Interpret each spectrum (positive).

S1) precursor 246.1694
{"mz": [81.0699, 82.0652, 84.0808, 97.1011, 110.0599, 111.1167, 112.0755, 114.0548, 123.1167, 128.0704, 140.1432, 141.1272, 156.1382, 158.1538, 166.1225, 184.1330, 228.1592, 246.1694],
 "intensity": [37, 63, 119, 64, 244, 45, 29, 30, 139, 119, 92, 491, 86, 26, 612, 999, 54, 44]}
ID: Composition C12H24NO4+; not identified further. (p = 1.00). It comes off at 2.8 min.
Peak formulas, by exact mass: m/z 82.0652 C5H8N+; m/z 84.0808 C5H10N+; m/z 97.1011 C7H13+; m/z 110.0599 C6H8NO+; m/z 111.1167 C8H15+; m/z 123.1167 C9H15+; m/z 128.0704 C6H10NO2+; m/z 140.1432 C9H18N+; m/z 141.1272 C9H17O+; m/z 156.1382 C9H18NO+; m/z 166.1225 C10H16NO+; m/z 184.1330 C10H18NO2+; m/z 228.1592 C12H22NO3+; m/z 246.1694 C12H24NO4+ precursor

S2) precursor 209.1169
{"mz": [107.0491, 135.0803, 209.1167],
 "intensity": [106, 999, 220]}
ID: Composition C12H17O3+; not identified further. (p = 0.99). It comes off at 2.9 min.
Peak formulas, by exact mass: m/z 107.0491 C7H7O+; m/z 135.0803 C9H11O+; m/z 209.1167 C12H17O3+ precursor

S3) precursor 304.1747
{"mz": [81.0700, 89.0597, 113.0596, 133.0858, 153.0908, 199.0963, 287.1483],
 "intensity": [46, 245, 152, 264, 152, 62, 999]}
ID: Composition C14H26NO6+; not identified further. (p = 0.98). It comes off at 3.0 min.
Peak formulas, by exact mass: m/z 81.0700 C6H9+; m/z 89.0597 C4H9O2+; m/z 113.0596 C6H9O2+; m/z 133.0858 C6H13O3+; m/z 153.0908 C9H13O2+; m/z 199.0963 C10H15O4+; m/z 287.1483 C14H23O6+

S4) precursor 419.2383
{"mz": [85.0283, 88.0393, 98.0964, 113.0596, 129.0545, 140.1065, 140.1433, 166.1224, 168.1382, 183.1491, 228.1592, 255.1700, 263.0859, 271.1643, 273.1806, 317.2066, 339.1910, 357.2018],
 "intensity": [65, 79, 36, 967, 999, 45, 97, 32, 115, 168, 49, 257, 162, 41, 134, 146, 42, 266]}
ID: Likely formula C19H34N2O8 ([M+H]+, ion C19H35N2O8+). (p = 0.99). It comes off at 3.1 min.
Peak formulas, by exact mass: m/z 85.0283 C4H5O2+; m/z 88.0393 C3H6NO2+; m/z 113.0596 C6H9O2+; m/z 129.0545 C6H9O3+; m/z 140.1065 C8H14NO+; m/z 140.1433 C9H18N+; m/z 168.1382 C10H18NO+; m/z 183.1491 C10H19N2O+; m/z 228.1592 C12H22NO3+; m/z 255.1700 C13H23N2O3+; m/z 263.0859 C9H15N2O7+; m/z 271.1643 C13H23N2O4+; m/z 273.1806 C13H25N2O4+; m/z 317.2066 C15H29N2O5+; m/z 339.1910 C17H27N2O5+; m/z 357.2018 C17H29N2O6+

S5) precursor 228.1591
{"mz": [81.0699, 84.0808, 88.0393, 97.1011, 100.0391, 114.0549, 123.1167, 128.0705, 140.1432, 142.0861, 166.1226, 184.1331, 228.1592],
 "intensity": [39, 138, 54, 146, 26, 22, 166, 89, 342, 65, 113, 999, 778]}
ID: Composition C12H22NO3+; not identified further. (p = 0.99). It comes off at 3.1 min.
Peak formulas, by exact mass: m/z 84.0808 C5H10N+; m/z 88.0393 C3H6NO2+; m/z 97.1011 C7H13+; m/z 123.1167 C9H15+; m/z 128.0705 C6H10NO2+; m/z 140.1432 C9H18N+; m/z 142.0861 C7H12NO2+; m/z 166.1226 C10H16NO+; m/z 184.1331 C10H18NO2+; m/z 228.1592 C12H22NO3+ precursor

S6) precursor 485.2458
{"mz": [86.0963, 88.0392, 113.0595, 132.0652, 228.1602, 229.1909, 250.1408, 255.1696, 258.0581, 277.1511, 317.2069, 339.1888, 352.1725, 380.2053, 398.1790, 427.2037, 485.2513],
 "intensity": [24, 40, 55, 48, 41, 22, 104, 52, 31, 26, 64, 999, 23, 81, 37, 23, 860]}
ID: Unknown. It comes off at 3.1 min.

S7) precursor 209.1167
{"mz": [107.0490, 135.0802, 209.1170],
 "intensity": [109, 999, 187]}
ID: Composition C12H17O3+; not identified further. (p = 0.99). It comes off at 3.1 min.
Peak formulas, by exact mass: m/z 107.0490 C7H7O+; m/z 135.0802 C9H11O+; m/z 209.1170 C12H17O3+ precursor

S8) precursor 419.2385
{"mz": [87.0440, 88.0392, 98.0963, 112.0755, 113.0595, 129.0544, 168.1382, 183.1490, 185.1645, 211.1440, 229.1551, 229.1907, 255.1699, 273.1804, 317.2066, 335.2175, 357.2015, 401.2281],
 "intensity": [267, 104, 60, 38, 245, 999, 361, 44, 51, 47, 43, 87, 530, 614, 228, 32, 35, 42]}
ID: Likely formula C19H34N2O8 ([M+H]+, ion C19H35N2O8+). (p = 0.96). It comes off at 3.2 min.
Peak formulas, by exact mass: m/z 87.0440 C4H7O2+; m/z 88.0392 C3H6NO2+; m/z 98.0963 C6H12N+; m/z 113.0595 C6H9O2+; m/z 129.0544 C6H9O3+; m/z 168.1382 C10H18NO+; m/z 183.1490 C10H19N2O+; m/z 185.1645 C10H21N2O+; m/z 211.1440 C11H19N2O2+; m/z 229.1551 C11H21N2O3+; m/z 229.1907 C12H25N2O2+; m/z 255.1699 C13H23N2O3+; m/z 273.1804 C13H25N2O4+; m/z 317.2066 C15H29N2O5+; m/z 401.2281 C19H33N2O7+

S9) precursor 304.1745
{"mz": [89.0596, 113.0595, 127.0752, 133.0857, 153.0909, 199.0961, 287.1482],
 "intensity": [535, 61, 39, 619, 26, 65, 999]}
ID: Likely formula C14H22O6 ([M+NH4]+, ion C14H26NO6+). (p = 0.90). It comes off at 3.2 min.
Peak formulas, by exact mass: m/z 89.0596 C4H9O2+; m/z 113.0595 C6H9O2+; m/z 133.0857 C6H13O3+; m/z 199.0961 C10H15O4+; m/z 287.1482 C14H23O6+

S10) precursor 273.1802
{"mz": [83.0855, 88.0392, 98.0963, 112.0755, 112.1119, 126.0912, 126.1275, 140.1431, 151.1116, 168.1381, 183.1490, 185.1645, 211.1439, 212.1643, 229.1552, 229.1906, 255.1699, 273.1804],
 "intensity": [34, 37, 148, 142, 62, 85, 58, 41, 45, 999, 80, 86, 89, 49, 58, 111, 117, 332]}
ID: Composition C13H25N2O4+; not identified further. (p = 1.00). It comes off at 3.2 min.
Peak formulas, by exact mass: m/z 98.0963 C6H12N+; m/z 112.0755 C6H10NO+; m/z 112.1119 C7H14N+; m/z 126.0912 C7H12NO+; m/z 126.1275 C8H16N+; m/z 140.1431 C9H18N+; m/z 151.1116 C10H15O+; m/z 168.1381 C10H18NO+; m/z 183.1490 C10H19N2O+; m/z 185.1645 C10H21N2O+; m/z 211.1439 C11H19N2O2+; m/z 212.1643 C12H22NO2+; m/z 229.1552 C11H21N2O3+; m/z 229.1906 C12H25N2O2+; m/z 255.1699 C13H23N2O3+; m/z 273.1804 C13H25N2O4+ precursor

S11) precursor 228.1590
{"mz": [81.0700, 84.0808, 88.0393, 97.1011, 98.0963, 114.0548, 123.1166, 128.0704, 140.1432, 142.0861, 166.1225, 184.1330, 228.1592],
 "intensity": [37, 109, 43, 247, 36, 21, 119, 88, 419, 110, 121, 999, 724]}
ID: Composition C12H22NO3+; not identified further. (p = 0.99). It comes off at 3.2 min.
Peak formulas, by exact mass: m/z 84.0808 C5H10N+; m/z 88.0393 C3H6NO2+; m/z 97.1011 C7H13+; m/z 123.1166 C9H15+; m/z 128.0704 C6H10NO2+; m/z 140.1432 C9H18N+; m/z 142.0861 C7H12NO2+; m/z 166.1225 C10H16NO+; m/z 184.1330 C10H18NO2+; m/z 228.1592 C12H22NO3+ precursor

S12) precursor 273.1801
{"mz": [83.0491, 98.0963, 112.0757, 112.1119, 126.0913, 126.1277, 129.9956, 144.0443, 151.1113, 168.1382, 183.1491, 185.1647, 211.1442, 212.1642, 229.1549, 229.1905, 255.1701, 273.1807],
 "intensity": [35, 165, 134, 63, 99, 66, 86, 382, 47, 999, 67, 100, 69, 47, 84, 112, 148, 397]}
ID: Likely formula C13H24N2O4 ([M+H]+, ion C13H25N2O4+). (p = 0.97). It comes off at 3.4 min.
Peak formulas, by exact mass: m/z 98.0963 C6H12N+; m/z 112.0757 C6H10NO+; m/z 112.1119 C7H14N+; m/z 126.0913 C7H12NO+; m/z 126.1277 C8H16N+; m/z 144.0443 C9H6NO+; m/z 151.1113 C10H15O+; m/z 168.1382 C10H18NO+; m/z 183.1491 C10H19N2O+; m/z 185.1647 C10H21N2O+; m/z 211.1442 C11H19N2O2+; m/z 212.1642 C12H22NO2+; m/z 229.1549 C11H21N2O3+; m/z 229.1905 C12H25N2O2+; m/z 255.1701 C13H23N2O3+; m/z 273.1807 C13H25N2O4+ precursor

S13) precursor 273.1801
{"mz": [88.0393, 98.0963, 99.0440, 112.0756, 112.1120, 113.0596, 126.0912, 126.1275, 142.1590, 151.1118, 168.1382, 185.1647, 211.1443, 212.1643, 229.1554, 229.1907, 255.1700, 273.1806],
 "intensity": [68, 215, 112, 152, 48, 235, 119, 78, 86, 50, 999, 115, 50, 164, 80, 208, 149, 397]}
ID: Likely formula C13H24N2O4 ([M+H]+, ion C13H25N2O4+). (p = 0.97). It comes off at 3.5 min.
Peak formulas, by exact mass: m/z 88.0393 C3H6NO2+; m/z 98.0963 C6H12N+; m/z 99.0440 C5H7O2+; m/z 112.0756 C6H10NO+; m/z 112.1120 C7H14N+; m/z 113.0596 C6H9O2+; m/z 126.0912 C7H12NO+; m/z 126.1275 C8H16N+; m/z 142.1590 C9H20N+; m/z 151.1118 C10H15O+; m/z 168.1382 C10H18NO+; m/z 185.1647 C10H21N2O+; m/z 211.1443 C11H19N2O2+; m/z 212.1643 C12H22NO2+; m/z 229.1554 C11H21N2O3+; m/z 229.1907 C12H25N2O2+; m/z 255.1700 C13H23N2O3+; m/z 273.1806 C13H25N2O4+ precursor

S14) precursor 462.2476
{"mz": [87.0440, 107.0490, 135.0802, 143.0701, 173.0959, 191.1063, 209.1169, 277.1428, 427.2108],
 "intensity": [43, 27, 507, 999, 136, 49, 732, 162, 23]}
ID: Likely formula C25H32O7 ([M+NH4]+, ion C25H36NO7+). (p = 0.99). It comes off at 4.1 min.
Peak formulas, by exact mass: m/z 87.0440 C4H7O2+; m/z 135.0802 C9H11O+; m/z 143.0701 C7H11O3+; m/z 173.0959 C12H13O+; m/z 191.1063 C12H15O2+; m/z 209.1169 C12H17O3+; m/z 277.1428 C16H21O4+
Chance of each structure for C25H32O7 [M+NH4]+: C=C(C)C(=O)OCC(O)COc1ccc(C(C)(C)c2ccc(OCC(O)CO)cc2)cc1 (in silico) (0.23); something else (0.77)

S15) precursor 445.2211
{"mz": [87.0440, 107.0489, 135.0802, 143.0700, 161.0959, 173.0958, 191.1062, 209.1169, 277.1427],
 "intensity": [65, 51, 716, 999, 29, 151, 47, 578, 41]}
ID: Likely formula C25H32O7 ([M+H]+, ion C25H33O7+). Class: Benzene and substituted derivatives. (p = 0.98). It comes off at 4.1 min.
Peak formulas, by exact mass: m/z 87.0440 C4H7O2+; m/z 107.0489 C7H7O+; m/z 135.0802 C9H11O+; m/z 143.0700 C7H11O3+; m/z 173.0958 C12H13O+; m/z 191.1062 C12H15O2+; m/z 209.1169 C12H17O3+; m/z 277.1427 C16H21O4+
Chance of each structure for C25H32O7 [M+H]+: C=C(C)C(=O)OCC(O)COc1ccc(C(C)(C)c2ccc(OCC(O)CO)cc2)cc1 (in silico) (0.19); CC=CC(=O)OCC(O)COc1ccc(C(C)(C)c2ccc(OCC(O)CO)cc2)cc1 (in silico) (0.03); something else (0.78)

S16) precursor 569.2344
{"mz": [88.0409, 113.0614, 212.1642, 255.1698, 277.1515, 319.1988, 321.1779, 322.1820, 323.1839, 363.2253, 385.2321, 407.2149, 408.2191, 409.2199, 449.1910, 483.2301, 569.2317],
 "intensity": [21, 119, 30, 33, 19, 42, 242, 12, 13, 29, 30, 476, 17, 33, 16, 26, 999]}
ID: No confident match or formula. It comes off at 4.1 min.

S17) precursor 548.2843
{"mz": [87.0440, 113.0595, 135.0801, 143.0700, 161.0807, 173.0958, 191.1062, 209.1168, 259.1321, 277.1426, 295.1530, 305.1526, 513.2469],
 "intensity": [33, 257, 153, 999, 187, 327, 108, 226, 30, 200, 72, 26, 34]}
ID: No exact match. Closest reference: {(Propane-2,2-diyl)bis[(4,1-phenylene)oxy]-2-hydroxypropane-3,1-diyl} bis(2-methylprop-2-enoate), C=C(C)C(=O)OCC(O)COc1ccc(C(C)(C)c2ccc(OCC(O)COC(=O)C(=C)C)cc2)cc1 ([M+NH4]+ 530.2748), shifted by +18.0106 (+H2O). Ion formula C29H42NO9+. The link is tentative. It comes off at 4.5 min.
Peak formulas, by exact mass: m/z 87.0440 C4H7O2+; m/z 135.0801 C9H11O+; m/z 143.0700 C7H11O3+; m/z 161.0807 C7H13O4+; m/z 173.0958 C12H13O+; m/z 191.1062 C12H15O2+; m/z 209.1168 C12H17O3+; m/z 259.1321 C16H19O3+; m/z 277.1426 C16H21O4+; m/z 295.1530 C16H23O5+; m/z 513.2469 C29H37O8+

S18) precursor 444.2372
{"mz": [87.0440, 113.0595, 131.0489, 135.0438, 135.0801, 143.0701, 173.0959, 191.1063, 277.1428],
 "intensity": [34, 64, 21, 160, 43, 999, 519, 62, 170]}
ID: Composition C25H34NO6+; not identified further. (p = 1.00). It comes off at 4.7 min.
Peak formulas, by exact mass: m/z 113.0595 C6H9O2+; m/z 135.0438 C8H7O2+; m/z 135.0801 C9H11O+; m/z 143.0701 C7H11O3+; m/z 173.0959 C12H13O+; m/z 191.1063 C12H15O2+; m/z 277.1428 C16H21O4+

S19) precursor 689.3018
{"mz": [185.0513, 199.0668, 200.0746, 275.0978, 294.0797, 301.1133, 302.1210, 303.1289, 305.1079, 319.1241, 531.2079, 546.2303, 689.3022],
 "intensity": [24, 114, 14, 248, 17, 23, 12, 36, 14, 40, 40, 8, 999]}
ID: Not annotated. It comes off at 4.8 min.

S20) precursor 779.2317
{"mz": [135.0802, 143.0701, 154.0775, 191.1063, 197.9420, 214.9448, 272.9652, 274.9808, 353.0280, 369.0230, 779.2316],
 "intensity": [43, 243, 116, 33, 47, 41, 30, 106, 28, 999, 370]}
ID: Unassigned. It comes off at 5.0 min.

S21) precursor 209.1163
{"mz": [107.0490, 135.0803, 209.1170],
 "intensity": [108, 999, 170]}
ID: Composition C12H17O3+; not identified further. (p = 0.99). It comes off at 5.1 min.
Peak formulas, by exact mass: m/z 107.0490 C7H7O+; m/z 135.0803 C9H11O+; m/z 209.1170 C12H17O3+ precursor

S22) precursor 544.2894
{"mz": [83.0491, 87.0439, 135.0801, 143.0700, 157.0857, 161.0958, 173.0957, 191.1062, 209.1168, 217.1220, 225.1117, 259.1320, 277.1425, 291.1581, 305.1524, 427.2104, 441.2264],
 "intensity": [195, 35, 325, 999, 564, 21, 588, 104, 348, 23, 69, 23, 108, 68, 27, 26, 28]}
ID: Likely formula C30H38O8 ([M+NH4]+, ion C30H42NO8+). (p = 1.00). It comes off at 5.1 min.
Peak formulas, by exact mass: m/z 83.0491 C5H7O+; m/z 135.0801 C9H11O+; m/z 143.0700 C7H11O3+; m/z 157.0857 C8H13O3+; m/z 173.0957 C12H13O+; m/z 191.1062 C12H15O2+; m/z 209.1168 C12H17O3+; m/z 225.1117 C12H17O4+; m/z 277.1425 C16H21O4+; m/z 291.1581 C17H23O4+
Chance of each structure for C30H38O8 [M+NH4]+: C=C(C)C(=O)OCC(O)COc1ccc(C(C)(C)c2ccc(OCC(O)COC(=O)C(=C)CC)cc2)cc1 (in silico) (0.13); something else (0.87)

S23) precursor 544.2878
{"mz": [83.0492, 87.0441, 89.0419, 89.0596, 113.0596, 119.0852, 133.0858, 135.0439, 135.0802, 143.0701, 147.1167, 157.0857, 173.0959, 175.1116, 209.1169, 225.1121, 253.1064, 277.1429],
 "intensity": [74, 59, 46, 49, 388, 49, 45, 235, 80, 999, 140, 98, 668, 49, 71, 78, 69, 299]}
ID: Likely formula C30H38O8 ([M+NH4]+, ion C30H42NO8+). (p = 0.93). It comes off at 5.2 min.
Peak formulas, by exact mass: m/z 83.0492 C5H7O+; m/z 87.0441 C4H7O2+; m/z 113.0596 C6H9O2+; m/z 119.0852 C9H11+; m/z 135.0439 C8H7O2+; m/z 135.0802 C9H11O+; m/z 143.0701 C7H11O3+; m/z 147.1167 C11H15+; m/z 157.0857 C8H13O3+; m/z 173.0959 C12H13O+; m/z 175.1116 C12H15O+; m/z 209.1169 C12H17O3+; m/z 225.1121 C12H17O4+; m/z 253.1064 C13H17O5+; m/z 277.1429 C16H21O4+
Chance of each structure for C30H38O8 [M+NH4]+: C=C(C)C(=O)OCC(O)COc1ccc(C(C)(C)c2ccc(OCC(COC(=O)C(=C)C)OC)cc2)cc1 (in silico) (0.09); C=C(C)C(=O)OCC(O)COc1ccc(C(C)(C)c2ccc(OCC(COC)OC(=O)C(=C)C)cc2)cc1 (in silico) (0.06); C=C(C)C(=O)OCC(O)COc1ccc(C(C)(C)c2ccc(OCC(O)COC(=O)C(=C)C)cc2C)cc1 (0.05); something else (0.80)

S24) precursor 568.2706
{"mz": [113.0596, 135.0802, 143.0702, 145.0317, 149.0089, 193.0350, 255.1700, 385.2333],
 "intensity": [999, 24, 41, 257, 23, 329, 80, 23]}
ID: No annotation. It comes off at 5.3 min.

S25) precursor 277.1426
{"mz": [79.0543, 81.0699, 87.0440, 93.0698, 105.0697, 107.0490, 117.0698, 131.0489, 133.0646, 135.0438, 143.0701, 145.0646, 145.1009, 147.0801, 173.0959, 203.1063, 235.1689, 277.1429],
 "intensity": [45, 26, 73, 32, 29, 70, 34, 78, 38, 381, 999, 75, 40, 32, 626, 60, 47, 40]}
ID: Ion formula probably C16H21O4+. (p = 0.53). It comes off at 5.3 min.
Peak formulas, by exact mass: m/z 79.0543 C6H7+; m/z 87.0440 C4H7O2+; m/z 107.0490 C7H7O+; m/z 131.0489 C9H7O+; m/z 135.0438 C8H7O2+; m/z 143.0701 C7H11O3+; m/z 145.0646 C10H9O+; m/z 173.0959 C12H13O+; m/z 203.1063 C13H15O2+; m/z 277.1429 C16H21O4+ precursor

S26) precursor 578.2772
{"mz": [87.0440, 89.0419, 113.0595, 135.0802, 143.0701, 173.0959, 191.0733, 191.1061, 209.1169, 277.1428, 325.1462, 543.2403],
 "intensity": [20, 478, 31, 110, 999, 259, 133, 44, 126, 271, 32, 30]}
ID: Likely formula C30H40O8S ([M+NH4]+, ion C30H44NO8S+). (p = 0.97). It comes off at 5.3 min.
Peak formulas, by exact mass: m/z 89.0419 C4H9S+; m/z 135.0802 C9H11O+; m/z 143.0701 C7H11O3+; m/z 173.0959 C12H13O+; m/z 191.0733 C8H15O3S+; m/z 191.1061 C12H15O2+; m/z 209.1169 C12H17O3+; m/z 277.1428 C16H21O4+
Chance of each structure for C30H40O8S [M+NH4]+: C=C(C)C(=O)OCC(O)COc1ccc(C(C)(C)c2ccc(OCC(O)COC(=O)C(C)(C)SC)cc2)cc1 (in silico) (0.12); something else (0.88)

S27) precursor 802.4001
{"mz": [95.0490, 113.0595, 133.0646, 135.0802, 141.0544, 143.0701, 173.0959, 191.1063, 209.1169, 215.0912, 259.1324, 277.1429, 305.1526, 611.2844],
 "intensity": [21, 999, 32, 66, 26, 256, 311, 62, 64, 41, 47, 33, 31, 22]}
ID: Not annotated. It comes off at 5.5 min.

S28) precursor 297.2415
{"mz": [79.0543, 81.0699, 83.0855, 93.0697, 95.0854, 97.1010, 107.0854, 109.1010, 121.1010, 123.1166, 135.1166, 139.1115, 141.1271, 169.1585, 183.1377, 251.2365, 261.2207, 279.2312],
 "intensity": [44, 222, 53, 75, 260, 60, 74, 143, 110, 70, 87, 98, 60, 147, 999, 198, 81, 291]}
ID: Composition C18H33O3+; not identified further. (p = 1.00). It comes off at 5.5 min.
Peak formulas, by exact mass: m/z 79.0543 C6H7+; m/z 81.0699 C6H9+; m/z 83.0855 C6H11+; m/z 93.0697 C7H9+; m/z 95.0854 C7H11+; m/z 97.1010 C7H13+; m/z 107.0854 C8H11+; m/z 109.1010 C8H13+; m/z 121.1010 C9H13+; m/z 123.1166 C9H15+; m/z 135.1166 C10H15+; m/z 139.1115 C9H15O+; m/z 141.1271 C9H17O+; m/z 169.1585 C11H21O+; m/z 183.1377 C11H19O2+; m/z 251.2365 C17H31O+; m/z 261.2207 C18H29O+; m/z 279.2312 C18H31O2+

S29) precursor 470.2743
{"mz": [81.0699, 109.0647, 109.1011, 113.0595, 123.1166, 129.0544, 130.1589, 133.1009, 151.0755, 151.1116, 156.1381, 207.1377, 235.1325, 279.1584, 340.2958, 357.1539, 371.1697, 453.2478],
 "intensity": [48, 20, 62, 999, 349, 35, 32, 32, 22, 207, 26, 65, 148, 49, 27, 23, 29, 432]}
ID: Likely formula C24H36O8 ([M+NH4]+, ion C24H40NO8+). (p = 0.89). It comes off at 5.6 min.
Peak formulas, by exact mass: m/z 81.0699 C6H9+; m/z 109.1011 C8H13+; m/z 113.0595 C6H9O2+; m/z 123.1166 C9H15+; m/z 151.1116 C10H15O+; m/z 207.1377 C13H19O2+; m/z 235.1325 C14H19O3+; m/z 279.1584 C16H23O4+; m/z 453.2478 C24H37O8+

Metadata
Organism or sample type: Homo sapiens
Mass spectrometer: Q Exactive
Clinical group: no disease reported
Method: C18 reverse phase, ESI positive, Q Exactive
Extract: methanol-water (1:1)
Material: tooth powder
Study: phase2 1000 teeth
MassIVE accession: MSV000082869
